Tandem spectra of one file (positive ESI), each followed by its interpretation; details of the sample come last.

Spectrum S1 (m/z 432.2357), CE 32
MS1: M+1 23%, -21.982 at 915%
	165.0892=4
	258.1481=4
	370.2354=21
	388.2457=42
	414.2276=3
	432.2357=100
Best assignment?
C22H35NNaO6+; most likely C22H35NO6 as [M+Na]+. No structure assigned. RT 7.5 min.
Annotated peaks: 165.0892: C8H14NaO2+ | 258.1481: C16H20NO2+ (loss of C6H15NaO4) | 370.2354: C21H33NNaO3+ (loss of CH2O3) | 388.2457: C21H35NNaO4+ (loss of CO2) | 432.2357: C22H35NNaO6+ precursor

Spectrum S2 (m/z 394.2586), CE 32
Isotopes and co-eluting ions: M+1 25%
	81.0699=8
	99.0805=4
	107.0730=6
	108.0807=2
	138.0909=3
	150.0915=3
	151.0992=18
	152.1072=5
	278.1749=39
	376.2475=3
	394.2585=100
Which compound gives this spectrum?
The ion is C22H36NO5+. RT 7.6 min.
Annotated peaks: 81.0699: C6H9+ | 99.0805: C6H11O+ | 107.0730: C7H9N+• | 108.0807: C7H10N+ | 138.0909: C8H12NO+ | 150.0915: C9H12NO+ | 151.0992: C9H13NO+• | 152.1072: C9H14NO+ | 278.1749: C16H24NO3+ (loss of C6H12O2) | 376.2475: C22H34NO4+ (loss of H2O) | 394.2585: C22H36NO5+ precursor

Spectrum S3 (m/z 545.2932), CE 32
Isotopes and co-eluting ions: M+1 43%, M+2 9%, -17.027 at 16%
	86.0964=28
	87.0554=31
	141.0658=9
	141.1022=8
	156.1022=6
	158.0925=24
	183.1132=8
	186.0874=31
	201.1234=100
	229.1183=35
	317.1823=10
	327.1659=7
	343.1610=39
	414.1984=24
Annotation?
C23H41N6O9+; most likely C23H40N6O9 as [M+H]+. No structure assigned. RT 7.6 min.
Annotated peaks: 86.0964: C5H12N+ | 87.0554: C3H7N2O+ | 141.0658: C6H9N2O2+ | 141.1022: C7H13N2O+ | 156.1022: C8H14NO2+ | 158.0925: C6H12N3O2+ | 183.1132: C9H15N2O2+ | 186.0874: C7H12N3O3+ | 201.1234: C9H17N2O3+ | 229.1183: C10H17N2O4+ | 317.1823: C13H25N4O5+ | 343.1610: C14H23N4O6+ | 414.1984: C17H28N5O7+ (loss of C6H13NO2)

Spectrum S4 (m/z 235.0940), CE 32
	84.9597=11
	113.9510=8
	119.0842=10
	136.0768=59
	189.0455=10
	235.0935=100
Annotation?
Unknown. RT 7.3 min.

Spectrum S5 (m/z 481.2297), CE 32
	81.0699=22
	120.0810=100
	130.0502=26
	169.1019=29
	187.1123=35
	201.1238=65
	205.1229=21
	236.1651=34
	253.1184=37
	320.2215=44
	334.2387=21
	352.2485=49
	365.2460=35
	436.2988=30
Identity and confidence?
C22H33N4O8+; most likely C22H32N4O8 as [M+H]+. No structure assigned. Class: Polypeptides. RT 7.4 min.
Annotated peaks: 81.0699: C6H9+ | 120.0810: C8H10N+ | 130.0502: C5H8NO3+ | 169.1019: C13H13+ | 187.1123: C13H15O+ | 201.1238: C9H17N2O3+ | 205.1229: C13H17O2+ | 236.1651: C14H22NO2+ | 253.1184: C12H17N2O4+ | 320.2215: C19H30NO3+ (loss of C3H3N3O5) | 334.2387: C20H32NO3+ (loss of C2HN3O5)

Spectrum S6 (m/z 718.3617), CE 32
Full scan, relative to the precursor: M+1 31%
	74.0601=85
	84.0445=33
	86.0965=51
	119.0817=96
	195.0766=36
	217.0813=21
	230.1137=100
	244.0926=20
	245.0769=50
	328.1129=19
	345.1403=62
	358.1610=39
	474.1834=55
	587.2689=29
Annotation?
C30H52N7O13+; most likely C30H51N7O13 as [M+H]+. No structure assigned. RT 7.6 min.
Annotated peaks: 74.0601: C3H8NO+ | 84.0445: C4H6NO+ | 86.0965: C5H12N+ | 119.0817: C4H11N2O2+ | 195.0766: C9H11N2O3+ | 217.0813: C8H13N2O5+ | 230.1137: C9H16N3O4+ | 244.0926: C9H14N3O5+ | 245.0769: C9H13N2O6+ | 328.1129: C25H14N+ | 358.1610: C15H24N3O7+ | 474.1834: C18H28N5O10+

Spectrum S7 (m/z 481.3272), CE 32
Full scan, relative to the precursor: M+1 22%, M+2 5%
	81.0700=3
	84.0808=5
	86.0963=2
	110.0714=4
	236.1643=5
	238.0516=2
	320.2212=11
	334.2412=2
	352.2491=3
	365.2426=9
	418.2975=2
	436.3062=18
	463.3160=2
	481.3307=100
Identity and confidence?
Unassigned. RT 7.3 min.

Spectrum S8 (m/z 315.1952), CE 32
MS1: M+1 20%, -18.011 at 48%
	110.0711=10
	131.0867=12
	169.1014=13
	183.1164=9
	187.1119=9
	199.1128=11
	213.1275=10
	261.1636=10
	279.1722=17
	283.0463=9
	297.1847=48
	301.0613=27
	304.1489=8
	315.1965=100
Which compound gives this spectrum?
The ion is C20H27O3+. RT 7.6 min.
Annotated peaks: 169.1014: C13H13+ (loss of C7H14O3) | 183.1164: C14H15+ (loss of C6H12O3) | 187.1119: C13H15O+ (loss of C7H12O2) | 199.1128: C14H15O+ (loss of C6H12O2) | 213.1275: C15H17O+ (loss of C5H10O2) | 261.1636: C20H21+ (loss of 3 H2O) | 297.1847: C20H25O2+ (loss of H2O) | 315.1965: C20H27O3+ precursor

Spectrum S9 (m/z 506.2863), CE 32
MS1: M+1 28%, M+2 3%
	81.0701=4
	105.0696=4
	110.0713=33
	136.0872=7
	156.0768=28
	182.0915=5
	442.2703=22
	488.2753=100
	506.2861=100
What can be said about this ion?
C26H40N3O7+; most likely C26H39N3O7 as [M+H]+. No structure assigned. RT 7.3 min.
Annotated peaks: 81.0701: C6H9+ | 105.0696: C8H9+ | 110.0713: C5H8N3+ | 136.0872: C7H10N3+ | 156.0768: C6H10N3O2+ | 442.2703: C25H36N3O4+ (loss of CH2O2 + H2O) | 488.2753: C26H38N3O6+ (loss of H2O) | 506.2861: C26H40N3O7+ precursor

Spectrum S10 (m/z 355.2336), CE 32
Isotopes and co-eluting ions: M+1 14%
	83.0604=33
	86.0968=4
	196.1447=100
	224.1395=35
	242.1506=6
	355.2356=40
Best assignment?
Best ion formula, uncertain: C17H31N4O4+. RT 7.2 min.
Annotated peaks: 83.0604: C4H7N2+ | 86.0968: C5H12N+ | 196.1447: C10H18N3O+ (loss of C7H13NO3) | 224.1395: C11H18N3O2+ (loss of C6H13NO2) | 242.1506: C11H20N3O3+ (loss of C6H11NO) | 355.2356: C17H31N4O4+ precursor

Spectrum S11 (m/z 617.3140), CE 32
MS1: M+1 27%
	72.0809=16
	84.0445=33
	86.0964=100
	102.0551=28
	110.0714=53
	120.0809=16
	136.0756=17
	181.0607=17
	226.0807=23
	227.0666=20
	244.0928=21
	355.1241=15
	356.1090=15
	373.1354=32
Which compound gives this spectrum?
C26H45N6O11+; most likely C26H44N6O11 as [M+H]+. No structure assigned. RT 7.6 min.
Annotated peaks: 72.0809: C4H10N+ | 84.0445: C4H6NO+ | 86.0964: C5H12N+ | 102.0551: C4H8NO2+ | 110.0714: C5H8N3+ | 120.0809: C8H10N+ | 136.0756: C8H10NO+ | 181.0607: C8H9N2O3+ | 227.0666: C9H11N2O5+ | 244.0928: C9H14N3O5+ | 356.1090: C14H18N3O8+ | 373.1354: C14H21N4O8+

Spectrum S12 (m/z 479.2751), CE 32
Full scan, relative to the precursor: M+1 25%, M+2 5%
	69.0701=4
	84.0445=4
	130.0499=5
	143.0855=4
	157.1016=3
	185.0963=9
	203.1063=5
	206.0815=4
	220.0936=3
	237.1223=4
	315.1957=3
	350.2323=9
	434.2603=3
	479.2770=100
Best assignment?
Best ion formula, uncertain: C25H39N2O7+. RT 7.2 min.
Annotated peaks: 69.0701: C5H9+ | 84.0445: C4H6NO+ | 130.0499: C5H8NO3+ | 143.0855: C11H11+ | 157.1016: C12H13+ | 185.0963: C13H13O+ | 203.1063: C13H15O2+ | 206.0815: C11H12NO3+ | 315.1957: C20H27O3+ (loss of C5H12N2O4) | 350.2323: C20H32NO4+ (loss of C5H7NO3) | 479.2770: C25H39N2O7+ precursor

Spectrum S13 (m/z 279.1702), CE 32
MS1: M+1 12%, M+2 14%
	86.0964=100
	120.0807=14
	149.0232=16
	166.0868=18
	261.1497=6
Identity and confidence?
C15H22N2O3, seen as [M+H]+. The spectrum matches H-Leu-Phe-OH, CC(C)CC(N)C(=O)NC(Cc1ccccc1)C(=O)O (MSI level 2). Regioisomers cannot be ruled out by MS2. RT 7.2 min.
Annotated peaks: 86.0964: C5H12N+ (loss of C10H11NO3) | 120.0807: C8H10N+ (loss of C7H13NO3) | 149.0232: C8H5O3+ (loss of C7H18N2) | 166.0868: C9H12NO2+ (loss of C6H11NO)

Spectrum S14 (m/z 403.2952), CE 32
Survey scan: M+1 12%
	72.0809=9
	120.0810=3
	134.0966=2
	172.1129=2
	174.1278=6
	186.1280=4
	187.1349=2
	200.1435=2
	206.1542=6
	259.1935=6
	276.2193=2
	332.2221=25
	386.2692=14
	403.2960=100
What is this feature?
The ion is C24H39N2O3+. RT 7.3 min.
Annotated peaks: 72.0809: C4H10N+ | 120.0810: C8H10N+ | 134.0966: C9H12N+ | 172.1129: C12H14N+ | 174.1278: C12H16N+ | 186.1280: C13H16N+ | 200.1435: C14H18N+ | 206.1542: C13H20NO+ (loss of C11H19NO2) | 259.1935: C17H25NO+• | 332.2221: C20H30NO3+ (loss of C4H9N) | 386.2692: C24H36NO3+ (loss of NH3) | 403.2960: C24H39N2O3+ precursor

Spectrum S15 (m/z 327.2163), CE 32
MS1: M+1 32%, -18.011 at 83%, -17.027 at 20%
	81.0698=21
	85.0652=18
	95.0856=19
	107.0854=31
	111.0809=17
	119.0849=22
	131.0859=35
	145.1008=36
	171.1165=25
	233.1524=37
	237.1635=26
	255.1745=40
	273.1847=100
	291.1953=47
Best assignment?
C18H31O5+; most likely C18H30O5 as [M+H]+. No structure assigned. RT 7.5 min.
Annotated peaks: 81.0698: C6H9+ | 85.0652: C5H9O+ | 95.0856: C7H11+ | 107.0854: C8H11+ | 111.0809: C7H11O+ | 119.0849: C9H11+ | 131.0859: C10H11+ (loss of C8H20O5) | 145.1008: C11H13+ (loss of C7H18O5) | 171.1165: C13H15+ (loss of C5H16O5) | 237.1635: C18H21+ (loss of H10O5) | 255.1745: C18H23O+ (loss of H8O4) | 273.1847: C18H25O2+ (loss of 3 H2O) | 291.1953: C18H27O3+ (loss of 2 H2O)

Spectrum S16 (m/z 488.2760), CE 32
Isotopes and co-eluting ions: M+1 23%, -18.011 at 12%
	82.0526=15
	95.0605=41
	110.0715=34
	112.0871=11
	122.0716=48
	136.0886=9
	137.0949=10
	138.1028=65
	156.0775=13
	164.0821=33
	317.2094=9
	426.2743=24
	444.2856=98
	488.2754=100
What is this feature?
The ion is C26H38N3O6+. Another ion of the same compound would help confirm this. RT 7.5 min.
Annotated peaks: 95.0605: C5H7N2+ | 110.0715: C5H8N3+ | 112.0871: C5H10N3+ | 122.0716: C6H8N3+ | 137.0949: C7H11N3+• | 138.1028: C7H12N3+ | 156.0775: C6H10N3O2+ | 164.0821: C8H10N3O+ | 426.2743: C25H36N3O3+ (loss of CH2O3) | 444.2856: C25H38N3O4+ (loss of CO2) | 488.2754: C26H38N3O6+ precursor

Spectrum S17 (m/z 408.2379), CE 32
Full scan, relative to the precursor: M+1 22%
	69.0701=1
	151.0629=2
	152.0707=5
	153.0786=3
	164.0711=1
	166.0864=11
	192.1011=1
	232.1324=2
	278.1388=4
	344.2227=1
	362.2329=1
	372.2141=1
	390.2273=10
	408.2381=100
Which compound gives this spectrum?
C22H34NO6+; most likely C22H33NO6 as [M+H]+. No structure assigned. RT 7.4 min.
Annotated peaks: 69.0701: C5H9+ | 151.0629: C8H9NO2+• | 152.0707: C8H10NO2+ | 153.0786: C8H11NO2+• | 164.0711: C9H10NO2+ | 166.0864: C9H12NO2+ | 192.1011: C11H14NO2+ | 232.1324: C14H18NO2+ (loss of C8H16O4) | 278.1388: C15H20NO4+ (loss of C7H14O2) | 344.2227: C21H30NO3+ (loss of CH2O2 + H2O) | 362.2329: C21H32NO4+ (loss of CH2O2) | 390.2273: C22H32NO5+ (loss of H2O) | 408.2381: C22H34NO6+ precursor

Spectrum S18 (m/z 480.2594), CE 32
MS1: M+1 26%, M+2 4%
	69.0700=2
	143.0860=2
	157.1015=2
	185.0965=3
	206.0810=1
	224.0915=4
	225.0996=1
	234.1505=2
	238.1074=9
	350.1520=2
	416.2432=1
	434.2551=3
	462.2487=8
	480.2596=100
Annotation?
The ion is C25H38NO8+. RT 7.5 min.
Annotated peaks: 69.0700: C5H9+ | 143.0860: C11H11+ | 157.1015: C12H13+ | 185.0965: C13H13O+ | 206.0810: C11H12NO3+ | 224.0915: C11H14NO4+ | 225.0996: C11H15NO4+• | 238.1074: C12H16NO4+ | 350.1520: C22H22O4+• | 416.2432: C24H34NO5+ (loss of CH2O2 + H2O) | 434.2551: C24H36NO6+ (loss of CH2O2) | 462.2487: C25H36NO7+ (loss of H2O) | 480.2596: C25H38NO8+ precursor

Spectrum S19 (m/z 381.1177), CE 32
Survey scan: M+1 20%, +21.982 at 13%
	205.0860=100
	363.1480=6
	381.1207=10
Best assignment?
C18H21O9+ fits the precursor and fragments; [M+H]+ of C18H20O9. Structure not assigned. RT 7.4 min.
Annotated peaks: 205.0860: C12H13O3+ (loss of C6H8O6) | 381.1207: C18H21O9+ precursor

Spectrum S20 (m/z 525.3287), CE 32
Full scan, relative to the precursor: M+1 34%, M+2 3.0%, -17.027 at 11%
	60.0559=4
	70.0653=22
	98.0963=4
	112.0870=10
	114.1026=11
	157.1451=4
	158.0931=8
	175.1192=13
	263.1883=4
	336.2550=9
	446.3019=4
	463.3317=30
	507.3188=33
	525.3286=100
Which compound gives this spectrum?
C26H45N4O7+; most likely C26H44N4O7 as [M+H]+. No structure assigned. RT 7.5 min.
Annotated peaks: 70.0653: C4H8N+ | 98.0963: C6H12N+ | 112.0870: C5H10N3+ | 114.1026: C5H12N3+ | 157.1451: C7H17N4+ | 158.0931: C6H12N3O2+ | 175.1192: C6H15N4O2+ | 263.1883: C16H25NO2+• | 336.2550: C23H32N2+• | 446.3019: C25H40N3O4+ (loss of CH5NO3) | 507.3188: C26H43N4O6+ (loss of H2O) | 525.3286: C26H45N4O7+ precursor

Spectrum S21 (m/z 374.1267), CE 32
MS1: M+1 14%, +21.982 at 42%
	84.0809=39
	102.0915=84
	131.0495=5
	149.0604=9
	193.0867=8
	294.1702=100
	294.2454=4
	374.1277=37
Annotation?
C16H24NO7S+; most likely C16H23NO7S as [M+H]+. No structure assigned. RT 7.4 min.
Possible structures for C16H23NO7S [M+H]+ (probability): O=C(CCCCc1ccc(O)c(OS(=O)(=O)O)c1)N1CCC(O)CC1: 0.46 | O=C(CCCCc1ccc(O)c(OS(=O)(=O)O)c1)N1CCCC(O)C1 (in silico): 0.03 | not listed: 0.51
Annotated peaks: 84.0809: C5H10N+ | 102.0915: C5H12NO+ | 131.0495: C9H7O+ | 149.0604: C9H9O2+ | 193.0867: C11H13O3+ (loss of C5H11NO4S) | 294.1702: C16H24NO4+ (loss of SO3) | 374.1277: C16H24NO7S+ precursor

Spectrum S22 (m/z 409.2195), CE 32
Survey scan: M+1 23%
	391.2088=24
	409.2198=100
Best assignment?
C20H34NaO7+; most likely C20H34O7 as [M+Na]+. No structure assigned. RT 7.5 min.
Possible structures for C20H34O7 [M+Na]+ (probability): Rhodojaponin VI, CC1(O)CC23CC(O)C4(O)C(C(O)C(O)C4(C)C)C(C)(O)C2CCC1C3O: 0.12 | CC(O)CCCC(O)C=CC1C(O)CC(O)C1CC(=O)CCCCC(=O)O: 0.11 | Kalmitoxin I, CC1(O)CC23C(O)C1CCC2C(C)(O)C1CC(O)C(C)(C)C1(O)C(O)C3O: 0.05 | not listed: 0.72
Annotated peaks: 391.2088: C20H32NaO6+ (loss of H2O) | 409.2198: C20H34NaO7+ precursor

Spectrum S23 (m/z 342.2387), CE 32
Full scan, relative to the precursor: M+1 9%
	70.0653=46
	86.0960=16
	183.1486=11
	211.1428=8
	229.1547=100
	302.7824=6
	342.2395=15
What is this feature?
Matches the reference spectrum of diprotin A. Formula C17H31N3O4, ion [M+H]+, structure CCC(C)C(N)C(=O)N1CCCC1C(=O)NC(C(=O)O)C(C)CC. A positional isomer or stereoisomer could give the same spectrum. RT 7.4 min.
Annotated peaks: 70.0653: C4H8N+ | 86.0960: C5H12N+ | 183.1486: C10H19N2O+ (loss of C7H13NO3) | 229.1547: C11H21N2O3+ (loss of C6H11NO) | 342.2395: C17H32N3O4+ precursor

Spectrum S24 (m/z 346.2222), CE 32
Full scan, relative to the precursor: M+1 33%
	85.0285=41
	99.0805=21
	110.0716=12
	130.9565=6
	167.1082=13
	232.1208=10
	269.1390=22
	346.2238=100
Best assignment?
The ion is C17H32NO6+. RT 7.3 min.
Annotated peaks: 85.0285: C4H5O2+ | 99.0805: C6H11O+ | 269.1390: C14H21O5+ (loss of C3H11NO) | 346.2238: C17H32NO6+ precursor

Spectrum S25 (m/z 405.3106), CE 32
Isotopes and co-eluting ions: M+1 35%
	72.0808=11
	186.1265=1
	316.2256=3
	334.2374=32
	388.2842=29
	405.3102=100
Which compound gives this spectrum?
The ion is C24H41N2O3+. RT 7.5 min.
Annotated peaks: 72.0808: C4H10N+ | 334.2374: C20H32NO3+ (loss of C4H9N) | 388.2842: C24H38NO3+ (loss of NH3) | 405.3102: C24H41N2O3+ precursor

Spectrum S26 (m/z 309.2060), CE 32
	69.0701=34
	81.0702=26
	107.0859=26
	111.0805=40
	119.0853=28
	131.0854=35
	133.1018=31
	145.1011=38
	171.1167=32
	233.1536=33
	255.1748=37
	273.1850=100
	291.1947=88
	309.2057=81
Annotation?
The ion is C18H29O4+. RT 7.5 min.
Annotated peaks: 69.0701: C5H9+ | 81.0702: C6H9+ | 107.0859: C8H11+ | 111.0805: C7H11O+ (loss of C11H18O3) | 119.0853: C9H11+ (loss of C9H18O4) | 131.0854: C10H11+ (loss of C8H18O4) | 133.1018: C10H13+ (loss of C8H16O4) | 145.1011: C11H13+ (loss of C7H16O4) | 233.1536: C15H21O2+ (loss of C3H8O2) | 255.1748: C18H23O+ (loss of 3 H2O) | 273.1850: C18H25O2+ (loss of 2 H2O) | 291.1947: C18H27O3+ (loss of H2O) | 309.2057: C18H29O4+ precursor

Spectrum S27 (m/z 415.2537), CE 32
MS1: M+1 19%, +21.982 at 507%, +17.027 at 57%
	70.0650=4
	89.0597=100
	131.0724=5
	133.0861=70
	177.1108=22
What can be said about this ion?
Best structure, with high confidence: Nonaethylene glycol, OCCOCCOCCOCCOCCOCCOCCOCCOCCO (C18H38O10, [M+H]+). Class: Organooxygen compounds. RT 7.4 min.
Possible structures for C18H38O10 [M+H]+ (probability): Nonaethylene glycol, OCCOCCOCCOCCOCCOCCOCCOCCOCCO: 0.92 | not listed: 0.08
Annotated peaks: 89.0597: C4H9O2+ (piece *CCOCCO) | 133.0861: C6H13O3+ (piece *CCOCCOCCO)

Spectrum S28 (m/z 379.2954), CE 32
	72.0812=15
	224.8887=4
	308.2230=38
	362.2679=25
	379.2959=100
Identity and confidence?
The ion is C22H39N2O3+. RT 7.2 min.
Annotated peaks: 72.0812: C4H10N+ | 308.2230: C18H30NO3+ (loss of C4H9N) | 362.2679: C22H36NO3+ (loss of NH3) | 379.2959: C22H39N2O3+ precursor

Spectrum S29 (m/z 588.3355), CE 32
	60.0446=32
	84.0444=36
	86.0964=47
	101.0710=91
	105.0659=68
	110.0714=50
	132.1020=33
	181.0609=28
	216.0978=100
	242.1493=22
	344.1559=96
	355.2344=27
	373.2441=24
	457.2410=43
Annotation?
C25H46N7O9+; most likely C25H45N7O9 as [M+H]+. No structure assigned. RT 7.2 min.
Annotated peaks: 60.0446: C2H6NO+ | 84.0444: C4H6NO+ | 86.0964: C5H12N+ | 101.0710: C4H9N2O+ | 105.0659: C3H9N2O2+ | 110.0714: C5H8N3+ | 132.1020: C6H14NO2+ | 181.0609: C8H9N2O3+ | 216.0978: C8H14N3O4+ | 242.1493: C11H20N3O3+ | 344.1559: C13H22N5O6+ | 355.2344: C17H31N4O4+ | 373.2441: C17H33N4O5+ | 457.2410: C19H33N6O7+ (loss of C6H13NO2)

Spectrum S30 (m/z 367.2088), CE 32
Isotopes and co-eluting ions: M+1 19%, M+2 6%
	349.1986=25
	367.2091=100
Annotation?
C18H32NaO6+; most likely C18H32O6 as [M+Na]+. No structure assigned. RT 7.5 min.
Annotated peaks: 349.1986: C18H30NaO5+ (loss of H2O) | 367.2091: C18H32NaO6+ precursor

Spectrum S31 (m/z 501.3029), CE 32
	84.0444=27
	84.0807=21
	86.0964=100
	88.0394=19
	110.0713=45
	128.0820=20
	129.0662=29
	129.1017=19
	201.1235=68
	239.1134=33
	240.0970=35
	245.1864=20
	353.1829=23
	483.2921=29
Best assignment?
C22H41N6O7+; most likely C22H40N6O7 as [M+H]+. No structure assigned. Class: Polypeptides. RT 7.2 min.
Annotated peaks: 84.0444: C4H6NO+ | 84.0807: C5H10N+ | 86.0964: C5H12N+ | 88.0394: C3H6NO2+ | 110.0713: C5H8N3+ | 128.0820: C5H10N3O+ | 129.0662: C5H9N2O2+ | 129.1017: C6H13N2O+ | 201.1235: C9H17N2O3+ | 240.0970: C8H12N6O3+• | 245.1864: C12H25N2O3+ | 353.1829: C16H25N4O5+ (loss of C6H16N2O2) | 483.2921: C22H39N6O6+ (loss of H2O)

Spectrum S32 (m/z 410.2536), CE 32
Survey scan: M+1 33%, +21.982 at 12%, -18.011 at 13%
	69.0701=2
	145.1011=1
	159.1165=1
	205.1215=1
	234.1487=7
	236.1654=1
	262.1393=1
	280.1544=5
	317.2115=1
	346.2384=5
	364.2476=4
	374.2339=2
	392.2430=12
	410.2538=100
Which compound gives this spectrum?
C22H36NO6+; most likely C22H35NO6 as [M+H]+. No structure assigned. RT 7.5 min.
Annotated peaks: 69.0701: C5H9+ | 145.1011: C11H13+ | 159.1165: C12H15+ | 205.1215: C13H17O2+ | 234.1487: C14H20NO2+ (loss of C8H16O4) | 236.1654: C14H22NO2+ (loss of C8H14O4) | 280.1544: C15H22NO4+ (loss of C7H14O2) | 317.2115: C20H29O3+ (loss of C2H7NO3) | 346.2384: C21H32NO3+ (loss of CH2O2 + H2O) | 364.2476: C21H34NO4+ (loss of CH2O2) | 374.2339: C22H32NO4+ (loss of 2 H2O) | 392.2430: C22H34NO5+ (loss of H2O) | 410.2538: C22H36NO6+ precursor

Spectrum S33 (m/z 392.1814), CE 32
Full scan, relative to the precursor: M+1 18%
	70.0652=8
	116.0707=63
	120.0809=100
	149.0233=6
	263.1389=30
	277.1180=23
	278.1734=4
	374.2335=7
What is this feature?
C19H26N3O6+; most likely C19H25N3O6 as [M+H]+. No structure assigned. RT 7.4 min.
Possible structures for C19H25N3O6 [M+H]+ (probability): NC(CCC(=O)NC(Cc1ccccc1)C(=O)N1CCCC1C(=O)O)C(=O)O (in silico): 0.20 | not listed: 0.80
Annotated peaks: 70.0652: C4H8N+ | 116.0707: C5H10NO2+ | 120.0809: C8H10N+ | 149.0233: C8H5O3+ | 263.1389: C14H19N2O3+ (loss of C5H7NO3) | 277.1180: C14H17N2O4+ (loss of C5H9NO2)

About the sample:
Organism: Homo sapiens
Acquired on: Thermo Q Exactive HF-X Orbitrap
Material: seminal plasma
Birth outcome: Not-live birth
Clinical group: normal semen quality
Sample: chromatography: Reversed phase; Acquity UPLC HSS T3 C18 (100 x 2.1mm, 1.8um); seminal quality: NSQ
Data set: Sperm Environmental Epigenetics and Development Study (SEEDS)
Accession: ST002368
